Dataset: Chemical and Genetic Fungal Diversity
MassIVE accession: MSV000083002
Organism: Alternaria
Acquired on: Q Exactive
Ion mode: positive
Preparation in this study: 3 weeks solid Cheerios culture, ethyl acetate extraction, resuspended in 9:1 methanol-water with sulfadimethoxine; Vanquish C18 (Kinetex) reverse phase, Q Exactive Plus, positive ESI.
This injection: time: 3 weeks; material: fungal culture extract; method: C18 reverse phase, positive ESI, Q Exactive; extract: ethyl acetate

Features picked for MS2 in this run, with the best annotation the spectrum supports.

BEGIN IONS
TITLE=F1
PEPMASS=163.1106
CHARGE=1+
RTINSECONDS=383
55.0181 139 C3H3O+
69.0698 999 C5H9+ (C6H6O lost)
79.0541 415 C6H7+ (C5H8O lost)
81.0697 72 C6H9+ (C5H6O lost)
91.0540 74 C7H7+ (C4H8O lost)
93.0697 307 C7H9+ (C4H6O lost)
95.0489 113 C6H7O+ (C5H8 lost)
105.0697 92 C8H9+ (C3H6O lost)
107.0489 832 C7H7O+ (C4H8 lost)
107.0853 228 C8H11+ (C3H4O lost)
117.0696 78 C9H9+ (C2H6O lost)
121.0645 317 C8H9O+ (C3H6 lost)
121.1010 96 C9H13+ (C2H2O lost)
122.0601 85
135.1164 70 C10H15+ (CO lost)
140.0295 121
145.1008 127 C11H13+ (H2O lost)
163.1113 330 C11H15O+ precursor
END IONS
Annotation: The ion is C11H15O+.

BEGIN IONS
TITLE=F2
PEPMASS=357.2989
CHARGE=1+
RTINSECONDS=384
55.0544 245 C4H7+
57.0700 347 C4H9+
67.0542 434 C5H7+
69.0698 727 C5H9+
71.0854 261 C5H11+
81.0697 741 C6H9+
83.0853 718 C6H11+
93.0697 297 C7H9+
95.0853 880 C7H11+
97.1010 570 C7H13+
107.0853 366 C8H11+
109.1010 599 C8H13+
121.1009 999 C9H13+
135.1165 839 C10H15+
149.1322 403 C11H17+
247.2415 889 C18H31+
265.2520 973 C18H33O+ (C3H8O3 lost)
339.2882 838 C21H39O3+ (H2O lost)
END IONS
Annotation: The ion is C21H41O4+.

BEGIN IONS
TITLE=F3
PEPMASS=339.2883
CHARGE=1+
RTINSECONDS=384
55.0544 193 C4H7+
57.0337 162 C3H5O+
57.0701 178 C4H9+
67.0542 232 C5H7+
69.0698 413 C5H9+
71.0854 113 C5H11+
81.0697 354 C6H9+
83.0853 401 C6H11+
93.0697 127 C7H9+
95.0853 409 C7H11+
97.1010 277 C7H13+
107.0853 115 C8H11+
109.1010 209 C8H13+
111.1166 93 C8H15+
121.1009 190 C9H13+
135.1165 185 C10H15+
265.2519 113 C18H33O+ (C3H6O2 lost)
339.2885 999 C21H39O3+ precursor
END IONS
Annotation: The ion is C21H39O3+. Class: Glycerolipids.

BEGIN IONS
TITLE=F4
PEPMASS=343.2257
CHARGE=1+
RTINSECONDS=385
67.0542 155 C5H7+
81.0697 109 C6H9+
95.0489 204 C6H7O+
107.0853 113 C8H11+
109.1010 999 C8H13+
119.0852 68 C9H11+
123.0437 163 C7H7O2+
133.1008 82 C10H13+
145.1009 98 C11H13+
147.1165 113 C11H15+
155.0700 115 C8H11O3+
187.1478 105 C14H19+
189.1633 108 C14H21+
261.1478 73 C16H21O3+ (C6H10 lost)
293.1892 79 C21H25O+ (CH6O2 lost)
311.1995 67 C21H27O2+ (CH4O lost)
325.2150 87 C22H29O2+ (H2O lost)
343.2256 270 C22H31O3+ precursor
END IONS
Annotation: The ion is C22H31O3+. Class: Prenol lipids.

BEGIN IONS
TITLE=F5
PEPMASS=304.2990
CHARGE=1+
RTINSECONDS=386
58.0653 143 C3H8N+
91.0540 470 C7H7+
92.0573 21
113.0594 156
212.2368 278 C14H30N+ (C7H8 lost)
213.2403 21
304.2990 999 C21H38N+ precursor
END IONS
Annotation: [M]+ of C21H38N: Benzododecinium, CCCCCCCCCCCC[N+](C)(C)Cc1ccccc1, or an isomer much like it. Class: Benzene and substituted derivatives.
Chance of each structure for C21H38N [M]+: 97% Benzododecinium, CCCCCCCCCCCC[N+](C)(C)Cc1ccccc1 | 3% not listed

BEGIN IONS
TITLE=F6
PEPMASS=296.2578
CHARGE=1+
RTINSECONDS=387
57.0701 911 C4H9+
62.0602 773 C2H8NO+
67.0542 629 C5H7+
69.0698 370 C5H9+
71.0854 827 C5H11+
81.0697 975 C6H9+
83.0853 338 C6H11+
85.1009 262 C6H13+
93.0697 277 C7H9+
95.0853 999 C7H11+
97.1010 248 C7H13+
107.0853 268 C8H11+
109.1010 583 C8H13+
121.1009 427 C9H13+
123.1166 380 C9H15+
135.1166 314 C10H15+
141.1271 521 C9H17O+
279.2310 741 C18H31O2+ (NH3 lost)
END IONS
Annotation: N-acylethanolamine; NAE 16:2; C18H33NO2; [M+H]+. The chain is known only by its carbons and double bonds.

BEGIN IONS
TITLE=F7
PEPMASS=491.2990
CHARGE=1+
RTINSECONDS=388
69.0698 999 C5H9+
81.0697 329 C6H9+
83.0854 438 C6H11+
93.0697 344 C7H9+
95.0854 418 C7H11+
107.0854 415 C8H11+
109.1011 234 C8H13+
119.0853 269 C9H11+
121.1011 294 C9H13+
133.1008 251 C10H13+
135.1165 338 C10H15+
145.1008 267 C11H13+
147.1166 363 C11H15+
149.1322 260 C11H17+
159.1165 242 C12H15+
161.1322 296 C12H17+
473.2888 233 C28H41O6+ (H2O lost)
491.2989 305 C28H43O7+ precursor
END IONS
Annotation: The ion is C28H43O7+.

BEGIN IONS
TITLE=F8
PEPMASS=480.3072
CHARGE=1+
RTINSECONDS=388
55.0545 41 C4H7+
57.0337 49 C3H5O+
57.0701 49 C4H9+
67.0542 57 C5H7+
69.0698 114 C5H9+
71.0854 33
81.0697 89 C6H9+
83.0854 106 C6H11+
95.0853 98 C7H11+
97.1010 80 C7H13+
107.0853 33
109.1010 59 C8H13+
111.1166 33
121.1010 69 C9H13+
135.1166 60 C10H15+
308.2941 89 C20H38NO+
339.2885 999 C21H39O3+
340.2918 140
END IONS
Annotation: LPE 18:1, C23H46NO7P, [M+H]+; lysophosphatidylethanolamine by its class-specific fragments.
